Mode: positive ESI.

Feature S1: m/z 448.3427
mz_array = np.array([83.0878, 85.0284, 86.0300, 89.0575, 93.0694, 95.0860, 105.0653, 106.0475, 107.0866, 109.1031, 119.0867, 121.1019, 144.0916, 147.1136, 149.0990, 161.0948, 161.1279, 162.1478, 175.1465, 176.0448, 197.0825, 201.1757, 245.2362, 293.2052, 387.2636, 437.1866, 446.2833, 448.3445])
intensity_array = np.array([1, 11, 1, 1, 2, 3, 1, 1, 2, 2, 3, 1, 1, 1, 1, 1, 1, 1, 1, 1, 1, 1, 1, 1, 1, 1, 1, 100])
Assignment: Ion formula C27H46NO4+; adduct and structure open. Confidence 0.95. Eluted at 4.2 min.
Annotated peaks: 83.0878 C6H11+; 85.0284 C4H5O2+; 93.0694 C7H9+; 95.0860 C7H11+; 107.0866 C8H11+; 109.1031 C8H13+; 119.0867 C9H11+; 121.1019 C9H13+; 197.0825 C10H13O4+; 448.3445 C27H46NO4+ (precursor)

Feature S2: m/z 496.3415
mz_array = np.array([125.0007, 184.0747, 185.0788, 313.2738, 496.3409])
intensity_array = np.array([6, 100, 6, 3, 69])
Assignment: Ion formula C24H51NO7P+; adduct and structure open. Confidence 0.99. Eluted at 4.0 min.
Annotated peaks: 125.0007 C2H6O4P+; 496.3409 C24H51NO7P+ (precursor)

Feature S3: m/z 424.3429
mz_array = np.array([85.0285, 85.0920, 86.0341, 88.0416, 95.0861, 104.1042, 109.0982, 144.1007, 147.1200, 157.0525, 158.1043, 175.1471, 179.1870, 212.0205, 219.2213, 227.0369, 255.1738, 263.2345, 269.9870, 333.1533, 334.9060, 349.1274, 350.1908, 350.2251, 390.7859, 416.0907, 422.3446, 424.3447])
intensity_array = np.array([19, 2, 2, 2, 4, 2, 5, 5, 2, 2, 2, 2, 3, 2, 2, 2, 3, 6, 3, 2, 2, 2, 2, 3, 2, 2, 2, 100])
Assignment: Lipid: CAR 18:2 (C25H45NO4, [M+H]+). Eluted at 4.2 min.
Annotated peaks: 85.0285 C4H5O2+; 88.0416 C3H6NO2+; 95.0861 C7H11+; 175.1471 C13H19+; 424.3447 C25H46NO4+ (precursor)

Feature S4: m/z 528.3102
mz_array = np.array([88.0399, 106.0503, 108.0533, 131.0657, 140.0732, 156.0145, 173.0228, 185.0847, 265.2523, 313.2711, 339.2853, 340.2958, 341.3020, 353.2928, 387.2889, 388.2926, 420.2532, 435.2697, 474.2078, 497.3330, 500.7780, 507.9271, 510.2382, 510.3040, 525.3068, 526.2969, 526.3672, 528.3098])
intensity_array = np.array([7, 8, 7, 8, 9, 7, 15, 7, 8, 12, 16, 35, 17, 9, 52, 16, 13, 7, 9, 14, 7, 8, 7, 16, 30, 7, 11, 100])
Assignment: Level 3: LPE 22:5 | C27H46NO7P | [M+H]+. Double-bond position and branching are not determined. Eluted at 4.2 min.
Annotated peaks: 88.0399 C3H6NO2+; 106.0503 C3H8NO3+; 140.0732 C7H10NO2+; 265.2523 C18H33O+; 387.2889 C25H39O3+ loss of C2H8NO4P; 435.2697 C25H40O4P+ loss of C2H7NO3; 510.3040 C27H45NO6P+ loss of H2O; 528.3098 C27H47NO7P+ (precursor)

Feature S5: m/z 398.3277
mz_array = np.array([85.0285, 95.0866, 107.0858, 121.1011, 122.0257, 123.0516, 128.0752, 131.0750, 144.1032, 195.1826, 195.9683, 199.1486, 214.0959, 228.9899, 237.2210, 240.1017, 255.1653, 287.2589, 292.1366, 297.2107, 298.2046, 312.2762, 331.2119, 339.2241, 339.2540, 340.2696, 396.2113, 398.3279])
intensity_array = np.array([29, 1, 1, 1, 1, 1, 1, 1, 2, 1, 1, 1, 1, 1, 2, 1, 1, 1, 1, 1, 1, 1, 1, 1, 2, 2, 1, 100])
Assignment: Lipid: CAR 16:1 (C23H43NO4, [M+H]+). Eluted at 3.9 min.
Annotated peaks: 85.0285 C4H5O2+; 121.1011 C9H13+; 144.1032 C7H14NO2+; 237.2210 C16H29O+ loss of C7H15NO3; 339.2540 C20H35O4+ loss of C3H9N; 398.3279 C23H44NO4+ (precursor)

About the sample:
Organism: Mus musculus
Instrument: maXis
This injection: treatment: poly I:C, no Streptococcus; material: fetal brain
Dataset: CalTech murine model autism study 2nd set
